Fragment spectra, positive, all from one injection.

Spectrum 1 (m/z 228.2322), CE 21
strong (>30%): 228.2323 [C14H30NO+ (precursor)]
medium (5-30%): 168.1746 [C11H22N+ (C3H8O lost)]
weak (<5%): 84.8716 99.1161 [C7H15+ (C7H15NO lost)] 145.9762 210.9391
Interpretation: Ion formula C14H30NO+; adduct and structure open. Observed at 19.3 min.

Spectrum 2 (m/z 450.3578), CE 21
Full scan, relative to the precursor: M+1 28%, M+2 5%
strong (>30%): 60.0808 [C3H10N+]
medium (5-30%): 391.2855 450.3574 [C27H48NO4+ (precursor)]
weak (<5%): 149.0233 [C8H5O3+]
Interpretation: Ion formula C27H48NO4+; adduct and structure open. Observed at 19.3 min.

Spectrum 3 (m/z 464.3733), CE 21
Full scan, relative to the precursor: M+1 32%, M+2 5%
strong (>30%): 74.0964 [C4H12N+]
medium (5-30%): 464.3741 [C28H50NO4+ (precursor)]
weak (<5%): 57.0699
Interpretation: Tentative composition C28H50NO4+. Observed at 19.3 min.

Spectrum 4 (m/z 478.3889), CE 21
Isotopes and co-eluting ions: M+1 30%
strong (>30%): 88.1120 [C5H14N+]
medium (5-30%): 71.0855 [C5H11+] 478.3890 [C29H52NO4+ (precursor)]
weak (<5%): 399.2706
Interpretation: Ion formula C29H52NO4+; adduct and structure open. Class: Steroids and steroid derivatives. Observed at 19.4 min.

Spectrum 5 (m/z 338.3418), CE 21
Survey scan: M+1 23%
strong (>30%): 338.3419 [C22H44NO+ (precursor)]
medium (5-30%): 256.2635 [C16H34NO+ (C6H10 lost)]
weak (<5%): 202.0654 303.3043 [C22H39+ (H2O + NH3 lost)] 321.3154 [C22H41O+ (NH3 lost)]
Interpretation: Ion formula C22H44NO+; adduct and structure open. Observed at 19.4 min.

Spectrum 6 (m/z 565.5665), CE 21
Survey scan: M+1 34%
strong (>30%): 310.3103 [C20H40NO+] 565.5659 [C36H73N2O2+ (precursor)]
medium (5-30%): 281.2950 [C18H37N2+] 282.2787 [C18H36NO+] 299.3057 [C18H39N2O+] 309.3272 [C20H41N2+] 327.3373 [C20H43N2O+]
weak (<5%): 84.0258 384.0986
Interpretation: Ion formula C36H73N2O2+; adduct and structure open. Observed at 19.4 min.

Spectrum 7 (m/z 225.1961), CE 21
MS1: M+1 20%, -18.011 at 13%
strong (>30%): 225.1959 [C13H25N2O+ (precursor)]
medium (5-30%): 100.1120 [C6H14N+ (*NC1CCCCC1)] 102.1276 [C6H16N+ (C7H9NO lost)]
weak (<5%): 72.0364 88.1120 [C5H14N+ (C8H11NO lost)] 122.8631 202.0664 207.1850 [C13H23N2+ (H2O lost)]
Interpretation: C13H24N2O, seen as [M+H]+; assigned to Dicyclohexylurea, O=C(NC1CCCCC1)NC1CCCCC1. Class: Organic carbonic acids and derivatives. Observed at 19.4 min.
Ranked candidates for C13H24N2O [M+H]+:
- Dicyclohexylurea, O=C(NC1CCCCC1)NC1CCCCC1, p=91%
- other, p=9%

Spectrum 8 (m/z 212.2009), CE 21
strong (>30%): 212.2008 [C13H26NO+ (precursor)]
medium (5-30%): 152.1433 [C10H18N+ (C3H8O lost)]
weak (<5%): 58.0652 [C3H8N+ (C10H18O lost)] 70.0651 [C4H8N+ (C9H18O lost)] 72.0808 [C4H10N+ (C9H16O lost)] 84.0808 [C5H10N+ (C8H16O lost)] 86.0964 [C5H12N+ (C8H14O lost)] 88.1123 [C5H14N+ (C8H12O lost)] 100.1122 [C6H14N+ (C7H12O lost)] 112.1121 [C7H14N+ (C6H12O lost)] 126.1281 [C8H16N+ (C5H10O lost)] 137.9359 140.1432 [C9H18N+ (C4H8O lost)] 154.1579 164.8227 170.1544 [C10H20NO+ (C3H6 lost)]
Interpretation: Ion formula C13H26NO+; adduct and structure open. Observed at 19.4 min.

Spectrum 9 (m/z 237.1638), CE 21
strong (>30%): 131.0854 [C10H11+ (C8H10 lost)] 237.1636 [C18H21+ (precursor)]
weak (<5%): 97.0970 107.0853 [C8H11+ (C10H10 lost)] 116.9250 222.1402
Interpretation: Ion formula C18H21+; adduct and structure open. Observed at 19.4 min.

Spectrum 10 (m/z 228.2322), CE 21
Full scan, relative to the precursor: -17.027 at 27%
strong (>30%): 228.2322 [C14H30NO+ (precursor)]
medium (5-30%): 168.1748 [C11H22N+ (C3H8O lost)]
weak (<5%): 87.9350 89.9533 139.9802 167.8837
Interpretation: Ion formula C14H30NO+; adduct and structure open. Observed at 19.5 min.

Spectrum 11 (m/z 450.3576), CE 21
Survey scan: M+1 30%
strong (>30%): 60.0808 [C3H10N+]
medium (5-30%): 391.2837 [C24H39O4+ (C3H9N lost)] 450.3573 [C27H48NO4+ (precursor)]
weak (<5%): 149.0234 [C8H5O3+]
Interpretation: Ion formula C27H48NO4+; adduct and structure open. Observed at 19.5 min.

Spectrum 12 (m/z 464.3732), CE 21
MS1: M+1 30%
strong (>30%): 74.0964 [C4H12N+]
medium (5-30%): 464.3735 [C28H50NO4+ (precursor)]
Interpretation: Tentative composition C28H50NO4+. Observed at 19.5 min.

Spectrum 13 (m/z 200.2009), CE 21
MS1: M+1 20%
strong (>30%): 140.1433 [C9H18N+ (C3H8O lost)] 200.2008 [C12H26NO+ (precursor)]
Interpretation: Ion formula C12H26NO+; adduct and structure open. Observed at 19.5 min.

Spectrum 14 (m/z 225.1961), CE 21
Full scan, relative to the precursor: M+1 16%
strong (>30%): 225.1961 [C13H25N2O+ (precursor)]
medium (5-30%): 100.1120 [C6H14N+ (*NC1CCCCC1)] 102.1277 [C6H16N+ (C7H9NO lost)]
weak (<5%): 88.1120 [C5H14N+ (C8H11NO lost)] 123.0109 143.1176 [C7H15N2O+ (*NC(=O)NC1CCCCC1)] 143.9239 166.1582 [C11H20N+ (C2H5NO lost)]
Interpretation: C13H24N2O, seen as [M+H]+; assigned to Dicyclohexylurea, O=C(NC1CCCCC1)NC1CCCCC1. Class: Organic carbonic acids and derivatives. Observed at 19.5 min.
Ranked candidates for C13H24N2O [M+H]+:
- Dicyclohexylurea, O=C(NC1CCCCC1)NC1CCCCC1, p=92%
- other, p=8%

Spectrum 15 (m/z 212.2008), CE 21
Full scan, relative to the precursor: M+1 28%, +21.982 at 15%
strong (>30%): 212.2008 [C13H26NO+ (precursor)]
medium (5-30%): 140.1431 [C9H18N+ (C4H8O lost)] 152.1433 [C10H18N+ (C3H8O lost)]
weak (<5%): 70.0651 [C4H8N+ (C9H18O lost)] 72.0808 [C4H10N+ (C9H16O lost)] 84.0806 [C5H10N+ (C8H16O lost)] 86.0964 [C5H12N+ (C8H14O lost)] 88.1122 [C5H14N+ (C8H12O lost)] 97.0649 [C6H9O+ (C7H17N lost)] 100.1119 [C6H14N+ (C7H12O lost)] 101.8519 112.1119 [C7H14N+ (C6H12O lost)] 116.8496 124.9701 154.1589 [C10H20N+ (C3H6O lost)] 170.1536 [C10H20NO+ (C3H6 lost)] 187.9273
Interpretation: Ion formula C13H26NO+; adduct and structure open. Observed at 19.5 min.

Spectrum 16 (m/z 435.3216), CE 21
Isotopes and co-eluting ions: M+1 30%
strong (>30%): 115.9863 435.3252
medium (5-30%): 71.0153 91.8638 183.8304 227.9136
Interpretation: Not annotated. Observed at 19.6 min.

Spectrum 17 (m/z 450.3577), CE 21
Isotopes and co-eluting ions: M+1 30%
strong (>30%): 60.0808 [C3H10N+]
medium (5-30%): 391.2846 [C24H39O4+ (C3H9N lost)] 450.3578 [C27H48NO4+ (precursor)]
weak (<5%): 149.0238
Interpretation: Ion formula C27H48NO4+; adduct and structure open. Observed at 19.6 min.

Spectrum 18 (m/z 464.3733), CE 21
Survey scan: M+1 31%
strong (>30%): 74.0964 [C4H12N+]
medium (5-30%): 464.3729 [C28H50NO4+ (precursor)]
weak (<5%): 203.0854
Interpretation: Tentative composition C28H50NO4+. Observed at 19.6 min.

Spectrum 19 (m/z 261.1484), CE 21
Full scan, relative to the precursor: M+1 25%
strong (>30%): 127.1286 149.0238 [C8H5O3+ (C8H16 lost)] 261.1466 [C16H21O3+ (precursor)]
Interpretation: Ion formula C16H21O3+; adduct and structure open. Another ion of the same compound would help confirm this. Observed at 19.6 min.

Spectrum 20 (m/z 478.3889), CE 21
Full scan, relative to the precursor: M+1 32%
strong (>30%): 88.1121 [C5H14N+]
medium (5-30%): 71.0855 [C5H11+] 478.3914 [C29H52NO4+ (precursor)]
weak (<5%): 111.9494 221.7782
Interpretation: Ion formula C29H52NO4+; adduct and structure open. Observed at 19.7 min.

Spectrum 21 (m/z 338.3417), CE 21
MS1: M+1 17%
strong (>30%): 338.3415 [C22H44NO+ (precursor)]
medium (5-30%): 256.2635 [C16H34NO+ (C6H10 lost)]
weak (<5%): 207.1861 303.3045 [C22H39+ (H2O + NH3 lost)] 321.3145 [C22H41O+ (NH3 lost)]
Interpretation: Ion formula C22H44NO+; adduct and structure open. Observed at 19.7 min.
Ranked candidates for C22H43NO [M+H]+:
- N-cyclohexylhexadecanamide, CCCCCCCCCCCCCCCC(=O)NC1CCCCC1, p=13%
- other, p=87%

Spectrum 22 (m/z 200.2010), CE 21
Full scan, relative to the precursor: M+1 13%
strong (>30%): 200.2008 [C12H26NO+ (precursor)]
medium (5-30%): 140.1433 [C9H18N+ (C3H8O lost)]
Interpretation: Ion formula C12H26NO+; adduct and structure open. Observed at 19.7 min.

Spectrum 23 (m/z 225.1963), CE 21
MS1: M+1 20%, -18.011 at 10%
strong (>30%): 225.1961 [C13H25N2O+ (precursor)]
medium (5-30%): 100.1121 [C6H14N+ (*NC1CCCCC1)] 102.1277 [C6H16N+ (C7H9NO lost)]
weak (<5%): 88.1121 [C5H14N+ (C8H11NO lost)] 181.1114 184.9064 216.1698
Interpretation: C13H24N2O, seen as [M+H]+; assigned to Dicyclohexylurea, O=C(NC1CCCCC1)NC1CCCCC1. Class: Organic carbonic acids and derivatives. Observed at 19.7 min.
Ranked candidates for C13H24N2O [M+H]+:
- Dicyclohexylurea, O=C(NC1CCCCC1)NC1CCCCC1, p=92%
- other, p=8%

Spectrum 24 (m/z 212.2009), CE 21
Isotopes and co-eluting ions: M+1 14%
strong (>30%): 212.2008 [C13H26NO+ (precursor)]
medium (5-30%): 152.1435 [C10H18N+ (C3H8O lost)]
weak (<5%): 70.0651 [C4H8N+ (C9H18O lost)] 72.0807 [C4H10N+ (C9H16O lost)] 76.9284 84.0810 [C5H10N+ (C8H16O lost)] 86.0965 [C5H12N+ (C8H14O lost)] 112.1120 [C7H14N+ (C6H12O lost)] 140.1432 [C9H18N+ (C4H8O lost)] 170.1277 170.1537 [C10H20NO+ (C3H6 lost)]
Interpretation: Ion formula C13H26NO+; adduct and structure open. Observed at 19.7 min.

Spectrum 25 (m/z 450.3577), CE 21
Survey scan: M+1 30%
strong (>30%): 60.0808 [C3H10N+]
medium (5-30%): 450.3571 [C27H48NO4+ (precursor)]
weak (<5%): 149.0234 391.2849 [C24H39O4+ (C3H9N lost)]
Interpretation: Ion formula C27H48NO4+; adduct and structure open. Observed at 19.7 min.

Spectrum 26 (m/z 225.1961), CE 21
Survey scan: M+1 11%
strong (>30%): 225.1961 [C13H25N2O+ (precursor)]
medium (5-30%): 100.1121 [C6H14N+ (*NC1CCCCC1)] 102.1276 [C6H16N+ (C7H9NO lost)]
weak (<5%): 64.0466 88.1123 [C5H14N+ (C8H11NO lost)] 143.1181 [C7H15N2O+ (*NC(=O)NC1CCCCC1)]
Interpretation: C13H24N2O, seen as [M+H]+; assigned to Dicyclohexylurea, O=C(NC1CCCCC1)NC1CCCCC1. Class: Organic carbonic acids and derivatives. Observed at 19.8 min.
Ranked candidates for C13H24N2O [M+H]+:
- Dicyclohexylurea, O=C(NC1CCCCC1)NC1CCCCC1, p=92%
- other, p=8%

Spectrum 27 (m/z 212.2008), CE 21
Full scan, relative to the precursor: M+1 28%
strong (>30%): 212.2009 [C13H26NO+ (precursor)]
medium (5-30%): 152.1433 [C10H18N+ (C3H8O lost)]
weak (<5%): 58.0652 [C3H8N+ (C10H18O lost)] 69.0743 70.0652 [C4H8N+ (C9H18O lost)] 72.0808 [C4H10N+ (C9H16O lost)] 75.1066 82.9324 84.0808 [C5H10N+ (C8H16O lost)] 86.0965 [C5H12N+ (C8H14O lost)] 88.1119 [C5H14N+ (C8H12O lost)] 100.1123 [C6H14N+ (C7H12O lost)] 112.1121 [C7H14N+ (C6H12O lost)] 140.1433 [C9H18N+ (C4H8O lost)] 154.1591 [C10H20N+ (C3H6O lost)] 170.1539 [C10H20NO+ (C3H6 lost)] 175.2168 198.2128
Interpretation: Ion formula C13H26NO+; adduct and structure open. Observed at 19.8 min.

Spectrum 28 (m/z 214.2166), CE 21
strong (>30%): 154.1591 [C10H20N+ (C3H8O lost)] 214.2166 [C13H28NO+ (precursor)]
weak (<5%): 140.0720 141.0005 158.0269
Interpretation: Likely formula C13H27NO ([M+H]+, ion C13H28NO+). Observed at 19.8 min.

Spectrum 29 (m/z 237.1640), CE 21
strong (>30%): 131.0856 [C10H11+ (C8H10 lost)] 237.1636 [C18H21+ (precursor)]
weak (<5%): 57.9856 107.0856 [C8H11+ (C10H10 lost)] 141.0241 181.1507 194.1083 222.1402 [C17H18+•]
Interpretation: Ion formula C18H21+; adduct and structure open. Observed at 19.9 min.
Ranked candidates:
- 1,1-bis(3,5-dimethylphenyl)ethanol, Cc1cc(C)cc(C(C)(O)c2cc(C)cc(C)c2)c1 as [M+H-H2O]+, p=8%
- 4-[1-(3,4-dimethylphenyl)ethenyl]-1,2-dimethylbenzene, C=C(c1ccc(C)c(C)c1)c1ccc(C)c(C)c1 as [M+H]+, p=5%
- 1-[1-(3,5-dimethylphenyl)ethenyl]-3,5-dimethylbenzene, C=C(c1cc(C)cc(C)c1)c1cc(C)cc(C)c1 as [M+H]+, p=4%
- 1,1-bis(2,5-dimethylphenyl)ethanol, Cc1ccc(C)c(C(C)(O)c2cc(C)ccc2C)c1 as [M+H-H2O]+, p=3%
- other, p=80%

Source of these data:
Source: Homo sapiens; human cytomegalovirus
MS platform: Thermo Orbitrap Exploris 240
Sample metadata: material: cultured primary fibroblast cells; time: 72 hours post infection; strain: primary human foreskin fibroblasts (HFF); dose: 100 ug/mL; method: positive mode, reversed phase C18; treatment: HCMV infection with phosphonoacetic acid
Title: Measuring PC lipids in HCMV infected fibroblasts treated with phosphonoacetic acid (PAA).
